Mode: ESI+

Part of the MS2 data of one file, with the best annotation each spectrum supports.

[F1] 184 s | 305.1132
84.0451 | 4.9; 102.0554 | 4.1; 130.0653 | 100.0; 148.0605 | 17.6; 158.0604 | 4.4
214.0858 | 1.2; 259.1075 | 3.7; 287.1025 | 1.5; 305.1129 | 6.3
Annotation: Characteristic ions: 130.0653 indolylmethyl (quinolinium). Indole-3-acetyl-L-glutamic acid, C15H16N2O5, [M+H]+, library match (level 2). SMILES O=C(O)CCC(NC(=O)Cc1c[nH]c2ccccc12)C(=O)O

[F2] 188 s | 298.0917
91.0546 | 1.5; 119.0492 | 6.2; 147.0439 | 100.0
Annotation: Fragments: 147.0439 C9H7O2+, 119.0492 C8H7O+. Composition C13H16NO7+; not identified further.

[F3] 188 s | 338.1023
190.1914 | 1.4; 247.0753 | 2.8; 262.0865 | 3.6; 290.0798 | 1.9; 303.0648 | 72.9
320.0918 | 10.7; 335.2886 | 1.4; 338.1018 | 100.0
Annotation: Peaks explained: 320.0918 C19H14NO4+, 303.0648 C19H11O4+, 262.0865 C17H12NO2+. Composition C19H16NO5+; not identified further.
Possible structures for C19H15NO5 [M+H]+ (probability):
  OC1Cc2cc3c(cc2C2=NCc4c(ccc5c4OCO5)C21)OCO3 (in silico), p=0.13
  other, p=0.87

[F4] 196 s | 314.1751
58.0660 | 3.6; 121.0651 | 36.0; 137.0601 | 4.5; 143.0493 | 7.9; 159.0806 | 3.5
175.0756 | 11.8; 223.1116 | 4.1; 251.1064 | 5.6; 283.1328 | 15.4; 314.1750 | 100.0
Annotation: [M+H]+, C19H23NO3, COc1ccc(CC2c3cc(O)c(OC)cc3CCN2C)cc1, N,O-dimethylcoclaurine [level 2]

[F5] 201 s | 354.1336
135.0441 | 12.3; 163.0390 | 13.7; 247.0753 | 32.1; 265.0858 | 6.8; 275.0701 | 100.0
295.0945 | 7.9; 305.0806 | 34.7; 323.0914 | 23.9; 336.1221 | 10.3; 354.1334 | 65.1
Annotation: Fragments: 305.0806 C19H13O4+, 275.0701 C18H11O3+, 247.0753 C17H11O2+. Putatively Chelidonine (C20H19NO5, [M+H]+): CN1Cc2c(ccc3c2OCO3)C2C(O)Cc3cc4c(cc3C21)OCO4

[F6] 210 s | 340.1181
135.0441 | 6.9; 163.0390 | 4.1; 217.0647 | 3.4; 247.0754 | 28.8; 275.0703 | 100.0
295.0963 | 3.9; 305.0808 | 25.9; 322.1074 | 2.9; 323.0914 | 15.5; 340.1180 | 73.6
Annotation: Fragments: 323.0914 C19H15O5+, 305.0808 C19H13O4+, 275.0703 C18H11O3+, 247.0754 C17H11O2+, 163.0390 C9H7O3+, 135.0441 C8H7O2+. Composition C19H18NO5+; not identified further.

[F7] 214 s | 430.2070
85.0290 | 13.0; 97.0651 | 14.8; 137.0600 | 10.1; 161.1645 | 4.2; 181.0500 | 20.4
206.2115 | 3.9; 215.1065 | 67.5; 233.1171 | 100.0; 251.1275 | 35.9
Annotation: Main product ions: 251.1275 C14H19O4+, 233.1171 C14H17O3+, 215.1065 C14H15O2+, 181.0500 C9H9O4+, 97.0651 C6H9O+, 85.0290 C4H5O2+. Ion C20H32NO9+, likely [M+NH4]+ of C20H28O9; structure open.

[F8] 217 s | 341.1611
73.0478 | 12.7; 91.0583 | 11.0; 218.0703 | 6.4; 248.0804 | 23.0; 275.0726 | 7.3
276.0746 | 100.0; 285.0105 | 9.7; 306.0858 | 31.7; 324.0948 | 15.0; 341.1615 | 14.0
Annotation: Unassigned.

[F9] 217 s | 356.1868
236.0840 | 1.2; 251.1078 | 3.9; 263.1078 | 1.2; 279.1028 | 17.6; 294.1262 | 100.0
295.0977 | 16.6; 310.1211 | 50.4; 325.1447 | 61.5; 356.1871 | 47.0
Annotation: Main product ions: 325.1447 C20H21O4+, 279.1028 C18H15O3+, 251.1078 C17H15O2+. [M+H]+ of Glaucine (C21H25NO4); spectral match. c1(OC)cc2c(cc1OC)CC1c3c(cc(OC)c(OC)c3-2)CCN1C

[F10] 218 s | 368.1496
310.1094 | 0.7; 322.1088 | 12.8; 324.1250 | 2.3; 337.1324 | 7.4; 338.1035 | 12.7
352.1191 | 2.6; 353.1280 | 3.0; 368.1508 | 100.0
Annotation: Peaks explained: 338.1035 C19H16NO5+, 322.1088 C19H16NO4+. Composition C21H22NO5+; not identified further.

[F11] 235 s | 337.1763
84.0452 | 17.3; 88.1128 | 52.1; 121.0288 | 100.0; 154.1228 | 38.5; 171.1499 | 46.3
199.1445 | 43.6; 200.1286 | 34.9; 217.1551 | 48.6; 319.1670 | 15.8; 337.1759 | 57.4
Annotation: Main product ions: 121.0288 C7H5O2+, 88.1128 C5H14N+. Ion C17H25N2O5+, likely [M+H]+ of C17H24N2O5; structure open.

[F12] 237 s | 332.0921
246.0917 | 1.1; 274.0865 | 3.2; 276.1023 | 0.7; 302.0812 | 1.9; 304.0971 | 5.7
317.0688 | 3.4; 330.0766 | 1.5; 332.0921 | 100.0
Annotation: Main product ions: 304.0971 C19H14NO3+, 302.0812 C19H12NO3+, 274.0865 C18H12NO2+, 246.0917 C17H12NO+. Ion C20H14NO4+, likely [M]+ of C20H14NO4; structure open.
Possible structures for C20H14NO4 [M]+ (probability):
  Sanguinarine, C[n+]1cc2c3c(ccc2c2ccc4cc5c(cc4c21)OCO5)OCO3, p=0.30
  C[n+]1ccc2cc3c(cc2c2cc4ccc5c(c4c1-2)OCO5)OCO3, p=0.09
  Cc1c2ccc3c(c2c[n+]2ccc4cc5c(cc4c12)OCO5)OCO3, p=0.04
  C[n+]1cc2cc3c(cc2c2ccc4cc5c(cc4c21)OCO5)OCO3, p=0.04
  other, p=0.53

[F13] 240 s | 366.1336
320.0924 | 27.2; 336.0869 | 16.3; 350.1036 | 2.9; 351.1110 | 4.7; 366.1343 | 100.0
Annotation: Fragment formulas: 336.0869 C19H14NO5+, 320.0924 C19H14NO4+. Ion C21H20NO5+, likely [M+H]+ of C21H19NO5; structure open.

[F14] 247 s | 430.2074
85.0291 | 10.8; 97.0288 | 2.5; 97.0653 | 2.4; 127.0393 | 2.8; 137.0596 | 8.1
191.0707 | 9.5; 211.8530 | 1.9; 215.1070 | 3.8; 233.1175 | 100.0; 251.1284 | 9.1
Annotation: Fragments: 251.1284 C14H19O4+, 233.1175 C14H17O3+, 191.0707 C11H11O3+, 85.0291 C4H5O2+. Ion C20H32NO9+, likely [M+NH4]+ of C20H28O9; structure open.

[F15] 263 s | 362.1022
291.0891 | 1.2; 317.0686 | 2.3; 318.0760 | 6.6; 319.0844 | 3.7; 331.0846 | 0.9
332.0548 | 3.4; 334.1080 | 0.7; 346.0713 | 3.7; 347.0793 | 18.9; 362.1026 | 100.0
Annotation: Fragments: 346.0713 C20H12NO5+, 318.0760 C19H12NO4+. Composition C21H16NO5+; not identified further.

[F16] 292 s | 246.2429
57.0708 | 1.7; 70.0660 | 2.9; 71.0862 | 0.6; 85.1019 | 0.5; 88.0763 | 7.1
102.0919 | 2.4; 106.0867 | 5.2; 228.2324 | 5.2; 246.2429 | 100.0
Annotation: Main product ions: 228.2324 C14H30NO+, 57.0708 C4H9+. Composition C14H32NO2+; not identified further.

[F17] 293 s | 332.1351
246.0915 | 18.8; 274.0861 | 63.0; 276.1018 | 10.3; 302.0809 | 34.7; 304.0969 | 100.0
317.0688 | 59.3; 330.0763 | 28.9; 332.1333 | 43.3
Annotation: Unknown.

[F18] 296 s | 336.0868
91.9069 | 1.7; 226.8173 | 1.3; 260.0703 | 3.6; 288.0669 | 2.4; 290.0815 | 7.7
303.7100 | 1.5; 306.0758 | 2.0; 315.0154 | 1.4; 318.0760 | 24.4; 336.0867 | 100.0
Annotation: Fragments: 318.0760 C19H12NO4+, 306.0758 C18H12NO4+, 290.0815 C18H12NO3+, 288.0669 C18H10NO3+, 260.0703 C17H10NO2+. Composition C19H14NO5+; not identified further.

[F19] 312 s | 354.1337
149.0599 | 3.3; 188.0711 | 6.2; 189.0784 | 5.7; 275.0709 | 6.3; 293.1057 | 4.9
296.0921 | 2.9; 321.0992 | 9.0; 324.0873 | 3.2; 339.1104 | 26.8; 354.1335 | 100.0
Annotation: Assigned ions: 275.0709 C18H11O3+, 188.0711 C11H10NO2+, 149.0599 C9H9O2+. Composition C20H20NO5+; not identified further.

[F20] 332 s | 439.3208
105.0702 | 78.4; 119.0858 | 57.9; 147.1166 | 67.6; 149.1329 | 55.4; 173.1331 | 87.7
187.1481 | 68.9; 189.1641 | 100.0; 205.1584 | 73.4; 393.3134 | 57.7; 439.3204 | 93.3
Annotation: Assigned ions: 205.1584 C14H21O+, 189.1641 C14H21+, 173.1331 C13H17+, 105.0702 C8H9+. Composition C29H43O3+; not identified further.

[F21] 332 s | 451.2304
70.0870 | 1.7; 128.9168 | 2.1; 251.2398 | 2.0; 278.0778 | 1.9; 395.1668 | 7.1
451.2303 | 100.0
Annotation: Not annotated.

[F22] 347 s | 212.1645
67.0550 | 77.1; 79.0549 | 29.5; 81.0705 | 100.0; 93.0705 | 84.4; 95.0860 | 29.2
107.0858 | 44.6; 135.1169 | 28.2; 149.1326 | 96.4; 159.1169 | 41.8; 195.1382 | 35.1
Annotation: Assigned ions: 149.1326 C11H17+, 81.0705 C6H9+. Composition C12H22NO2+; not identified further.

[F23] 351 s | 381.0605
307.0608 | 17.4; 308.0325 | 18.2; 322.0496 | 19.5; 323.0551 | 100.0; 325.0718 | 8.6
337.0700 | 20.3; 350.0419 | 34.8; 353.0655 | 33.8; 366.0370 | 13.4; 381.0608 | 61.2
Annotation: Fragments: 353.0655 C19H13O7+, 325.0718 C18H13O6+, 323.0551 C18H11O6+, 307.0608 C18H11O5+. Composition C20H13O8+; not identified further.

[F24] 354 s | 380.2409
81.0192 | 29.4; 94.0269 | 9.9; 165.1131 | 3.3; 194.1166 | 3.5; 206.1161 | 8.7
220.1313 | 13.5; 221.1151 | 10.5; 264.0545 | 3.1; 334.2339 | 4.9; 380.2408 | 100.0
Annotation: No annotation.

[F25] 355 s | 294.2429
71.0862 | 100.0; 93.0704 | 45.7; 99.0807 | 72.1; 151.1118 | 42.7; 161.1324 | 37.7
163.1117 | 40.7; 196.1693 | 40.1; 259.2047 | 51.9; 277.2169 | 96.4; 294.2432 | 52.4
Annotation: Composition C18H32NO2+; not identified further.

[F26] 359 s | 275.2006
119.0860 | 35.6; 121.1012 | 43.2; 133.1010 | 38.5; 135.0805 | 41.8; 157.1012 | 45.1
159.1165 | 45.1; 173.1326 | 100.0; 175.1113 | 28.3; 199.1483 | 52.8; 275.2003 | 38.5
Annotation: Fragments: 199.1483 C15H19+, 173.1326 C13H17+, 159.1165 C12H15+, 157.1012 C12H13+. Composition C18H27O2+; not identified further.

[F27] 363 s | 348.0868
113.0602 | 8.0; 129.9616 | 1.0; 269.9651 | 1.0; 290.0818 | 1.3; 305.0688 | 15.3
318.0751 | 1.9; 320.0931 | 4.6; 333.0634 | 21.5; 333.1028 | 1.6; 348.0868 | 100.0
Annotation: Fragment formulas: 320.0931 C19H14NO4+, 290.0818 C18H12NO3+. Composition C20H14NO5+; not identified further.

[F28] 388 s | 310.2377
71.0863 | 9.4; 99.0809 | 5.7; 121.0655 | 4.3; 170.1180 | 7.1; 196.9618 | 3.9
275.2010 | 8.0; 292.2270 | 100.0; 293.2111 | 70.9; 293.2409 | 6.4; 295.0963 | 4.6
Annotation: Peaks explained: 293.2111 C18H29O3+, 292.2270 C18H30NO2+. Composition C18H32NO3+; not identified further.

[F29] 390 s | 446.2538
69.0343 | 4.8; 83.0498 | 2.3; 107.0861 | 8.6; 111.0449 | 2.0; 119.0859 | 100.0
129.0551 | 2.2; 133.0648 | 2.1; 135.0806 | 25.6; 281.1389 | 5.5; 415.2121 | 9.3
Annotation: Fragments: 415.2121 C24H31O6+, 135.0806 C9H11O+, 119.0859 C9H11+, 107.0861 C8H11+. Ion C25H36NO6+, likely [M+NH4]+ of C25H32O6; structure open.
Possible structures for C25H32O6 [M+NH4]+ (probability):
  Cc1ccc(C2OC(C(O)CO)C3OC(c4ccc(C)c(C)c4)OC(C)C3O2)cc1C, p=0.13
  Cc1ccc(C2OC3COC(c4ccc(C(C)C)cc4)OC3C(C(O)CO)O2)cc1C, p=0.09
  Cc1ccc(C2OCC3OC(c4ccc(C(C)C)cc4)OC(C(O)CO)C3O2)cc1C, p=0.05
  other, p=0.73

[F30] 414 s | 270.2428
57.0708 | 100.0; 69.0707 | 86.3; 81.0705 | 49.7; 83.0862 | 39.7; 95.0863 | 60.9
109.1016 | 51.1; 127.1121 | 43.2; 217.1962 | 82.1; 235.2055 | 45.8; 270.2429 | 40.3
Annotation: Main product ions: 217.1962 C16H25+, 109.1016 C8H13+, 95.0863 C7H11+, 81.0705 C6H9+, 69.0707 C5H9+, 57.0708 C4H9+. Composition C16H32NO2+; not identified further.

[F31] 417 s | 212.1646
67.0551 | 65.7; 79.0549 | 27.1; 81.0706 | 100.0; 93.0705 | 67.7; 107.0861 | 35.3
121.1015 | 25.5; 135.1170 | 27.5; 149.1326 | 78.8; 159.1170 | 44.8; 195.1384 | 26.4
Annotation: Assigned ions: 159.1170 C12H15+, 149.1326 C11H17+, 107.0861 C8H11+, 93.0705 C7H9+, 81.0706 C6H9+, 67.0551 C5H7+. Composition C12H22NO2+; not identified further.

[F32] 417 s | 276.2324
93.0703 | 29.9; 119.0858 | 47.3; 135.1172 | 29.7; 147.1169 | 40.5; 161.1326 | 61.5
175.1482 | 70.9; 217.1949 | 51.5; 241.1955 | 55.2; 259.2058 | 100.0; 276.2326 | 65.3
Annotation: Main product ions: 259.2058 C18H27O+, 241.1955 C18H25+, 217.1949 C16H25+, 175.1482 C13H19+, 161.1326 C12H17+, 119.0858 C9H11+. Composition C18H30NO+; not identified further.

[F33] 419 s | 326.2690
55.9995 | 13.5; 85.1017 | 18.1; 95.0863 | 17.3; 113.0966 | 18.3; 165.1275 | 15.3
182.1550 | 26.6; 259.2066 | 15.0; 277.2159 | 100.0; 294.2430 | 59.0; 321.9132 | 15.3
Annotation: Peaks explained: 294.2430 C18H32NO2+, 277.2159 C18H29O2+, 182.1550 C11H20NO+, 113.0966 C7H13O+, 95.0863 C7H11+, 85.1017 C6H13+. Composition C19H36NO3+; not identified further.

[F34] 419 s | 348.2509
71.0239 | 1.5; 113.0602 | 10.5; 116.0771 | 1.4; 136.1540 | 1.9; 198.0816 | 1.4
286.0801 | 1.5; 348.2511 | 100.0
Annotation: Composition C19H35NNaO3+; not identified further. This ion alone may not settle the call.

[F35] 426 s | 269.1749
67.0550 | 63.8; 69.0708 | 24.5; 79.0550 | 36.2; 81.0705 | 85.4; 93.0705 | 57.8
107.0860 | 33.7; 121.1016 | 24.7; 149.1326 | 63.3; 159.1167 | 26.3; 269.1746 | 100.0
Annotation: Assigned ions: 81.0705 C6H9+, 67.0550 C5H7+. Composition C15H25O4+; not identified further.

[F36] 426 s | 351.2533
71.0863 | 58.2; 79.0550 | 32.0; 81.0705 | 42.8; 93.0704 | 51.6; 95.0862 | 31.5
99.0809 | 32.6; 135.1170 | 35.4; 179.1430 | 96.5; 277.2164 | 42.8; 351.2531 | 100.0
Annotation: Peaks explained: 179.1430 C12H19O+, 93.0704 C7H9+, 81.0705 C6H9+, 71.0863 C5H11+. Composition C21H35O4+; not identified further.

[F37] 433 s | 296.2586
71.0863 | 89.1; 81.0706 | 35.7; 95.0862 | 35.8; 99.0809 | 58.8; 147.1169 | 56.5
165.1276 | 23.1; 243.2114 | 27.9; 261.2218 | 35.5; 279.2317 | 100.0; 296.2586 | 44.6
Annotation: Composition C18H34NO2+; not identified further.

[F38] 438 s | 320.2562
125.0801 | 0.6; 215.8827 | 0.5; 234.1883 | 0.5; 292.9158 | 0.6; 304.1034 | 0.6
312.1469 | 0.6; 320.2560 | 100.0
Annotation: Unassigned.
